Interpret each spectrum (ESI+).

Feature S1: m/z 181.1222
57.034 | 21 C3H5O+ / 71.050 | 19 C4H7O+ / 93.070 | 27 C7H9+ (C4H8O2 lost) / 107.086 | 21 C8H11+ (C3H6O2 lost) / 121.065 | 17 C8H9O+ (C3H8O lost)
121.101 | 79 / 123.081 | 25 C8H11O+ (C3H6O lost) / 135.080 | 38 C9H11O+ (C2H6O lost) / 135.117 | 40 C10H15+ (CH2O2 lost) / 139.112 | 43 C9H15O+ (C2H2O lost)
163.032 | 51 / 163.075 | 20 / 163.112 | 54 C11H15O+ (H2O lost) / 181.122 | 100 C11H17O2+ (precursor)
-> Composition C11H17O2+; not identified further. RT 7.4 min.

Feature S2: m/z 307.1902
71.050 | 35 C4H7O+ / 79.055 | 13 C6H7+ / 81.071 | 19 C6H9+ / 93.070 | 15 C7H9+ / 101.060 | 100 C5H9O2+
109.065 | 32 C7H9O+ / 123.081 | 16 C8H11O+ / 137.060 | 50 C8H9O2+ / 149.096 | 15 C10H13O+ / 163.112 | 22 C11H15O+
187.112 | 14 C13H15O+ / 271.169 | 32 C18H23O2+ (2 H2O lost) / 289.179 | 30 / 307.190 | 15 C18H27O4+ (precursor)
-> Composition C18H27O4+; not identified further. RT 7.5 min.

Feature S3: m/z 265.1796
59.050 | 14 C3H7O+ / 80.948 | 14 / 81.070 | 11 C6H9+ / 95.050 | 25 C6H7O+ / 95.086 | 10 C7H11+
109.065 | 11 C7H9O+ / 119.086 | 10 C9H11+ / 121.065 | 11 C8H9O+ / 123.081 | 19 C8H11O+ / 137.096 | 16 C9H13O+
163.112 | 15 C11H15O+ / 223.133 | 20 C13H19O3+ (C3H6 lost) / 247.169 | 20 C16H23O2+ (H2O lost) / 265.180 | 100 C16H25O3+ (precursor)
-> Composition C16H25O3+; not identified further. RT 7.5 min.

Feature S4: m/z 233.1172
59.050 | 95 C3H7O+ / 81.034 | 30 C5H5O+ / 133.065 | 45 C9H9O+ / 145.065 | 47 C10H9O+ (C4H8O2 lost) / 145.101 | 21 C11H13+ (C3H4O3 lost)
155.085 | 23 C12H11+ (C2H6O3 lost) / 159.117 | 29 C12H15+ (C2H2O3 lost) / 169.101 | 44 C13H13+ (CH2O2 + H2O lost) / 171.080 | 48 C12H11O+ (C2H6O2 lost) / 173.096 | 31 C12H13O+ (C2H4O2 lost)
187.112 | 100 C13H15O+ (CH2O2 lost) / 197.096 | 29 C14H13O+ (2 H2O lost) / 215.106 | 78 C14H15O2+ (H2O lost) / 233.117 | 91 C14H17O3+ (precursor)
-> Composition C14H17O3+; not identified further. RT 7.5 min.

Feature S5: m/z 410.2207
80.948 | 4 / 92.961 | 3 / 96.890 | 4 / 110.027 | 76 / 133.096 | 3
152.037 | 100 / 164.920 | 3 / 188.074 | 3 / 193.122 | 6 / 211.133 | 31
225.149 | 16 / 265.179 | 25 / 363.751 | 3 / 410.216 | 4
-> No annotation. RT 7.6 min.

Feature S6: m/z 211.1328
81.034 | 62 C5H5O+ / 81.070 | 34 C6H9+ / 82.945 | 28 / 95.050 | 41 C6H7O+ / 109.102 | 30 C8H13+
133.101 | 36 C10H13+ (C2H6O3 lost) / 147.117 | 64 C11H15+ (CH2O2 + H2O lost) / 151.112 | 50 C10H15O+ (C2H4O2 lost) / 165.091 | 38 C10H13O2+ (C2H6O lost) / 165.127 | 42 C11H17O+ (CH2O2 lost)
175.112 | 42 C12H15O+ (2 H2O lost) / 179.027 | 80 / 193.122 | 100 C12H17O2+ (H2O lost) / 211.133 | 67 C12H19O3+ (precursor)
-> Composition C12H19O3+; not identified further. RT 7.7 min.
Possible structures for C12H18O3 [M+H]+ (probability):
7% 2-furan-octanoic acid, O=C(O)CCCCCCCc1ccco1
3% Jasmonic acid, CCC=CCC1C(=O)CCC1CC(=O)O
90% not listed

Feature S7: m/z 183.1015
71.050 | 14 C4H7O+ / 81.034 | 34 C5H5O+ / 81.070 | 13 C6H9+ / 93.070 | 13 C7H9+ (C3H6O3 lost) / 95.086 | 40 C7H11+ (C3H4O3 lost)
99.044 | 14 C5H7O2+ (C5H8O lost) / 105.070 | 21 C8H9+ (C2H6O3 lost) / 109.102 | 23 C8H13+ (C2H2O3 lost) / 119.086 | 60 C9H11+ (CH2O2 + H2O lost) / 123.081 | 39 C8H11O+ (C2H4O2 lost)
137.096 | 57 C9H13O+ (CH2O2 lost) / 147.080 | 16 C10H11O+ (2 H2O lost) / 165.091 | 61 C10H13O2+ (H2O lost) / 183.102 | 100 C10H15O3+ (precursor)
-> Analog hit: Dihydroactinidiolide | CC1(C)CCCC2(C)OC(=O)C=C12 | [M+H]+ | delta +1.9793 | +O -CH2. Formula C10H14O3, [M+H]+. Treat the relationship as a lead only. RT 7.7 min.

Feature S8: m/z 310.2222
57.034 | 5 C3H5O+ / 59.050 | 73 C3H7O+ / 60.053 | 14 / 87.045 | 7 C4H7O2+ / 101.060 | 100 C5H9O2+
117.091 | 11 C6H13O2+
-> Likely formula C14H28O6 ([M+NH4]+, ion C14H32NO6+). RT 7.7 min.

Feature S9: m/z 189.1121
55.055 | 11 C4H7+ / 59.050 | 8 C3H7O+ / 83.086 | 25 C6H11+ / 87.045 | 9 C4H7O2+ / 97.102 | 75 C7H13+ (C2H4O4 lost)
107.086 | 19 C8H11+ (CH6O4 lost) / 125.096 | 100 C8H13O+ (CH2O2 + H2O lost) / 135.081 | 9 C9H11O+ (3 H2O lost) / 143.086 | 10 / 147.081 | 9
161.096 | 15 / 171.081 | 10 / 171.117 | 10 / 189.112 | 36 C9H17O4+ (precursor)
-> Composition C9H17O4+; not identified further. RT 7.8 min.

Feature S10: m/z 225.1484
81.034 | 35 C5H5O+ / 81.070 | 27 C6H9+ / 93.070 | 24 C7H9+ / 95.086 | 27 C7H11+ / 105.034 | 36 C7H5O+
119.086 | 28 C9H11+ / 121.101 | 21 / 133.101 | 27 C10H13+ (C3H8O3 lost) / 161.133 | 30 C12H17+ (CH2O2 + H2O lost) / 165.127 | 22 C11H17O+ (C2H4O2 lost)
171.117 | 23 C13H15+ (3 H2O lost) / 189.127 | 28 C13H17O+ (2 H2O lost) / 207.138 | 93 C13H19O2+ (H2O lost) / 225.148 | 100 C13H21O3+ (precursor)
-> Composition C13H21O3+; not identified further. RT 7.8 min.

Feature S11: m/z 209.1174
67.055 | 34 C5H7+ / 80.948 | 56 / 83.050 | 46 C5H7O+ / 93.070 | 43 C7H9+ / 107.086 | 37 C8H11+
111.044 | 100 C6H7O2+ (C6H10O lost) / 111.081 | 39 C7H11O+ (C5H6O2 lost) / 121.101 | 42 / 135.117 | 49 C10H15+ (C2H2O3 lost) / 145.101 | 42 C11H13+ (CH2O2 + H2O lost)
153.127 | 54 C10H17O+ (C2O2 lost) / 163.112 | 74 C11H15O+ (CH2O2 lost) / 191.107 | 56 C12H15O2+ (H2O lost) / 209.117 | 64 C12H17O3+ (precursor)
-> Composition C12H17O3+; not identified further. RT 7.8 min.

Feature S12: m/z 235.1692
57.071 | 6 C4H9+ / 73.029 | 5 C3H5O2+ / 93.070 | 3 C7H9+ / 101.060 | 3 C5H9O2+ / 107.050 | 3 C7H7O+
121.065 | 3 C8H9O+ / 133.065 | 4 C9H9O+ / 147.117 | 3 C11H15+ (C4H8O2 lost) / 171.117 | 5 C13H15+ (C2H8O2 lost) / 179.107 | 14 C11H15O2+ (C4H8 lost)
189.127 | 5 C13H17O+ (C2H6O lost) / 199.112 | 4 / 217.122 | 6 / 235.169 | 100 C15H23O2+ (precursor)
-> Likely formula C15H22O2 ([M+H]+, ion C15H23O2+). RT 7.8 min.
Possible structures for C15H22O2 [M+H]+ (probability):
15% 3,5-Ditert-butyl-4-hydroxybenzaldehyde, CC(C)(C)c1cc(C=O)cc(C(C)(C)C)c1O
85% not listed

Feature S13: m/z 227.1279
67.055 | 21 C5H7+ / 81.070 | 20 C6H9+ / 107.086 | 24 C8H11+ / 109.102 | 19 C8H13+ / 111.044 | 100 C6H7O2+
111.081 | 21 C7H11O+ / 121.101 | 33 / 135.117 | 28 C10H15+ (C2H4O4 lost) / 153.127 | 34 C10H17O+ (C2H2O3 lost) / 163.112 | 66 C11H15O+ (CH2O2 + H2O lost)
181.122 | 77 C11H17O2+ (CH2O2 lost) / 191.107 | 35 C12H15O2+ (2 H2O lost) / 209.117 | 19 C12H17O3+ (H2O lost) / 227.128 | 45 C12H19O4+ (precursor)
-> Composition C12H19O4+; not identified further. RT 7.8 min.

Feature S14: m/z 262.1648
67.055 | 19 C5H7+ / 81.071 | 50 C6H9+ / 88.040 | 40 / 109.101 | 21 C8H13+ / 111.044 | 11 C6H7O2+
116.053 | 9 / 123.117 | 32 C9H15+ / 163.112 | 25 C11H15O+ (CH9NO4 lost) / 173.100 | 31 / 181.122 | 48 C11H17O2+ (CH7NO3 lost)
191.107 | 75 C12H15O2+ (H9NO3 lost) / 209.117 | 24 C12H17O3+ (2 H2O + NH3 lost) / 227.128 | 100 C12H19O4+ (H2O + NH3 lost) / 244.093 | 6
-> Composition C12H24NO5+; not identified further. RT 7.8 min.

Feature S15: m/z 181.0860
57.071 | 24 C4H9+ / 79.055 | 41 C6H7+ / 85.065 | 32 C5H9O+ (C5H4O2 lost) / 93.070 | 54 C7H9+ (C3H4O3 lost) / 107.086 | 39 C8H11+ (C2H2O3 lost)
111.081 | 35 C7H11O+ (C3H2O2 lost) / 121.101 | 100 / 123.081 | 27 C8H11O+ (C2H2O2 lost) / 135.081 | 41 C9H11O+ (CH2O2 lost) / 135.117 | 62
139.112 | 64 / 145.101 | 25 / 163.112 | 80 / 181.086 | 55 C10H13O3+ (precursor)
-> Likely formula C10H12O3 ([M+H]+, ion C10H13O3+). RT 7.9 min.

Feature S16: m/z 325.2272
80.948 | 10 / 84.081 | 7 C5H10N+ / 86.097 | 100 C5H12N+ / 91.055 | 49 C7H7+ benzyl/tropylium / 233.165 | 48 C14H21N2O+ (C7H8 lost)
325.227 | 20 C21H29N2O+ (precursor)
-> [M]+ of Denatonium (C21H29N2O); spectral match. c1(C[N+](CC)(CC)CC(=O)Nc2c(C)cccc2C)ccccc1. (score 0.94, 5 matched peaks). RT 7.9 min.

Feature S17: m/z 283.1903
81.070 | 25 C6H9+ / 95.050 | 22 C6H7O+ / 95.086 | 21 C7H11+ / 107.086 | 28 C8H11+ / 109.102 | 20 C8H13+
111.044 | 21 C6H7O2+ / 121.102 | 24 / 123.081 | 20 C8H11O+ / 135.117 | 19 C10H15+ / 153.127 | 24 C10H17O+
163.112 | 24 C11H15O+ / 181.122 | 23 C11H17O2+ / 195.138 | 22 C12H19O2+ (C4H8O2 lost) / 265.180 | 100 C16H25O3+ (H2O lost)
-> Composition C16H27O4+; not identified further. RT 7.9 min.

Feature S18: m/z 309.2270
57.034 | 6 C3H5O+ / 59.050 | 100 C3H7O+ / 67.027 | 2 / 67.029 | 2 / 98.985 | 20
117.091 | 17 C6H13O2+ / 155.010 | 34
-> Likely formula C15H32O6 ([M+H]+, ion C15H33O6+). Class: Organooxygen compounds. RT 7.9 min.
Possible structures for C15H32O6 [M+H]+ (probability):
30% PPG (5), CC(O)COC(C)COC(C)COC(C)COC(C)CO
5% CC(O)COCC(C)OC(C)COCC(C)OC(C)CO
3% CC(O)COC(C)COCC(C)OCC(C)OCC(C)O
62% not listed

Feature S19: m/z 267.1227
67.055 | 28 C5H7+ / 79.055 | 30 C6H7+ / 80.949 | 43 / 81.070 | 21 C6H9+ / 93.070 | 12 C7H9+
95.050 | 20 C6H7O+ / 117.070 | 33 C9H9+ / 157.101 | 62 C12H13+ / 159.117 | 13 C12H15+ / 167.086 | 13 C13H11+
185.096 | 100 C13H13O+ (CH6O4 lost) / 203.107 | 81 C13H15O2+ (CH2O2 + H2O lost) / 249.148 | 23 / 249.185 | 23
-> Likely formula C14H18O5 ([M+H]+, ion C14H19O5+). RT 7.9 min.
Possible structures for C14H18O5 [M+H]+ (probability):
7% Graphilide, O=C1C=CC(O)C=CCC=CCCCC(C(=O)O)O1
3% O=C(O)C1CCCC(C23C=CC(CC2)O3)C1C(=O)O
90% not listed

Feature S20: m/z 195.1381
89.060 | 48 / 93.070 | 31 C7H9+ / 107.086 | 98 C8H11+ (C4H8O2 lost) / 109.102 | 35 C8H13+ (C4H6O2 lost) / 119.086 | 51 C9H11+ (C3H8O2 lost)
121.101 | 37 / 123.081 | 53 C8H11O+ (C4H8O lost) / 135.117 | 45 C10H15+ (C2H4O2 lost) / 137.096 | 30 C9H13O+ (C3H6O lost) / 149.096 | 46 C10H13O+ (C2H6O lost)
167.107 | 25 C10H15O2+ (C2H4 lost) / 177.091 | 28 / 177.127 | 56 C12H17O+ (H2O lost) / 195.138 | 100 C12H19O2+ (precursor)
-> Composition C12H19O2+; not identified further. RT 8.0 min.

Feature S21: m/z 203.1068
91.055 | 9 C7H7+ / 117.070 | 16 C9H9+ (C4H6O2 lost) / 129.070 | 18 C10H9+ (C3H6O2 lost) / 129.139 | 8 / 131.086 | 9 C10H11+ (C3H4O2 lost)
143.086 | 40 C11H11+ (C2H4O2 lost) / 157.065 | 9 C11H9O+ (C2H6O lost) / 157.101 | 78 C12H13+ (CH2O2 lost) / 159.117 | 10 C12H15+ (CO2 lost) / 161.060 | 11 C10H9O2+ (C3H6 lost)
161.096 | 12 C11H13O+ (C2H2O lost) / 175.112 | 11 C12H15O+ (CO lost) / 185.096 | 32 C13H13O+ (H2O lost) / 203.107 | 100 C13H15O2+ (precursor)
-> Composition C13H15O2+; not identified further. Co-elutes with S19, which gives this ion as a fragment: possibly formed in the source. RT 8.0 min.

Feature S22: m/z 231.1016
98.985 | 56 / 107.049 | 10 C7H7O+ / 129.070 | 10 C10H9+ / 131.086 | 10 C10H11+ / 143.086 | 11 C11H11+ (C3H4O3 lost)
155.010 | 43 / 157.065 | 19 C11H9O+ (C3H6O2 lost) / 157.101 | 30 C12H13+ (C2H2O3 lost) / 167.086 | 12 C13H11+ (CH2O2 + H2O lost) / 185.096 | 100 C13H13O+ (CH2O2 lost)
187.112 | 12 C13H15O+ (CO2 lost) / 203.107 | 21 C13H15O2+ (CO lost) / 213.091 | 32 C14H13O2+ (H2O lost) / 231.101 | 54 C14H15O3+ (precursor)
-> Composition C14H15O3+; not identified further. RT 8.0 min.

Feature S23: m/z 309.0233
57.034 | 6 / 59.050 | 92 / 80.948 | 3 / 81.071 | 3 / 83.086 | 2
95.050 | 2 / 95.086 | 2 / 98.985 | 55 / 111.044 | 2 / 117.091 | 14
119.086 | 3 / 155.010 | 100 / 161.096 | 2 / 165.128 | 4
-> Unknown. RT 8.1 min.

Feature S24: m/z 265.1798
59.050 | 7 C3H7O+ / 69.034 | 6 C4H5O+ / 80.948 | 10 / 81.070 | 6 C6H9+ / 89.060 | 6
95.050 | 9 C6H7O+ / 95.086 | 7 C7H11+ / 109.065 | 7 C7H9O+ / 109.101 | 6 C8H13+ / 123.081 | 14 C8H11O+
137.096 | 7 C9H13O+ / 247.133 | 8 / 247.169 | 12 C16H23O2+ (H2O lost) / 265.180 | 100 C16H25O3+ (precursor)
-> Composition C16H25O3+; not identified further. RT 8.1 min.

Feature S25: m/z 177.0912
59.050 | 100 C3H7O+ / 81.034 | 23 C5H5O+ (C6H8O lost) / 91.055 | 13 C7H7+ (C4H6O2 lost) / 93.070 | 12 C7H9+ (C4H4O2 lost) / 98.985 | 67
117.070 | 27 C9H9+ (C2H4O2 lost) / 119.086 | 18 C9H11+ (C2H2O2 lost) / 131.086 | 46 C10H11+ (CH2O2 lost) / 135.080 | 15 C9H11O+ (C2H2O lost) / 149.023 | 17
149.096 | 50 C10H13O+ (CO lost) / 159.081 | 22 C11H11O+ (H2O lost) / 159.117 | 73 / 177.091 | 81 C11H13O2+ (precursor)
-> Composition C11H13O2+; not identified further. RT 8.1 min.
Possible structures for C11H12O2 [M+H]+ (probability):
19% Cinnamyl acetate, CC(=O)OCC=Cc1ccccc1
81% not listed

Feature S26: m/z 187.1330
67.055 | 15 C5H7+ / 81.070 | 40 C6H9+ / 83.086 | 30 C6H11+ / 88.022 | 28 / 93.070 | 16 C7H9+ (C3H10O3 lost)
109.101 | 19 C8H13+ (C2H6O3 lost) / 123.081 | 12 C8H11O+ (C2H8O2 lost) / 123.117 | 100 C9H15+ (CH2O2 + H2O lost) / 133.101 | 34 C10H13+ (3 H2O lost) / 151.112 | 13 C10H15O+ (2 H2O lost)
159.070 | 19 / 159.080 | 15 / 169.101 | 12 / 187.133 | 22 C10H19O3+ (precursor)
-> Composition C10H19O3+; not identified further. RT 8.1 min.

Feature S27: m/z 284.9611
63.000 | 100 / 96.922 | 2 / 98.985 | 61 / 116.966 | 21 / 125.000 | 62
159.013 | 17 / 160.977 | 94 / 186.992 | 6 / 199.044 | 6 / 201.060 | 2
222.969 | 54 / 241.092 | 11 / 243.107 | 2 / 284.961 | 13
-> Level 2: Tris(2-chloroethyl) phosphate | C6H12Cl3O4P | [M+H]+ | O=P(OCCCl)(OCCCl)OCCCl. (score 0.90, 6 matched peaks). RT 8.1 min.

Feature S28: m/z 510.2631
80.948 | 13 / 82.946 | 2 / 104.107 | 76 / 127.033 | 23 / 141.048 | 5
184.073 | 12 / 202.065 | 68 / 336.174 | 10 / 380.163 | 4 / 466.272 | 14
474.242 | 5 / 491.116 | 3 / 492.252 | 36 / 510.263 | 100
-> Unknown. RT 8.2 min.

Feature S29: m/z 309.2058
57.034 | 9 C3H5O+ / 59.050 | 100 C3H7O+ / 79.055 | 4 / 81.070 | 5 C6H9+ / 93.070 | 4
95.050 | 4 / 95.086 | 4 C7H11+ / 98.985 | 34 / 111.045 | 3 / 117.091 | 15 C6H13O2+
119.086 | 7 C9H11+ / 155.010 | 60 / 165.128 | 8 C11H17O+ / 273.186 | 3
-> Composition C18H29O4+; not identified further. RT 8.2 min.

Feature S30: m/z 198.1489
69.071 | 30 C5H9+ / 81.070 | 12 C6H9+ / 93.070 | 15 C7H9+ / 95.086 | 13 C7H11+ / 97.065 | 18 C6H9O+
100.076 | 11 C5H10NO+ (C6H10O lost) / 107.086 | 16 C8H11+ (C3H9NO2 lost) / 111.117 | 17 C8H15+ (C3H5NO2 lost) / 135.117 | 78 C10H15+ (CH5NO2 lost) / 152.143 | 59 C10H18N+ (CH2O2 lost)
153.127 | 41 C10H17O+ (CH3NO lost) / 163.112 | 10 C11H15O+ (H2O + NH3 lost) / 170.154 | 24 C10H20NO+ (CO lost) / 198.149 | 100 C11H20NO2+ (precursor)
-> Composition C11H20NO2+; not identified further. RT 8.3 min.

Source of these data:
Source given for the study: Bathymodiolus antarcticus|1684310
MS platform: Q Exactive
Preparation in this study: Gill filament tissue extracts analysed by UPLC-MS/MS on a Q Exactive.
Material: gill filament
Data set: MetaboLights MTBLS746 - GNPS Spatial metabolomics of in situ, host-microbe interactions (UPLC-MS/MS assay)
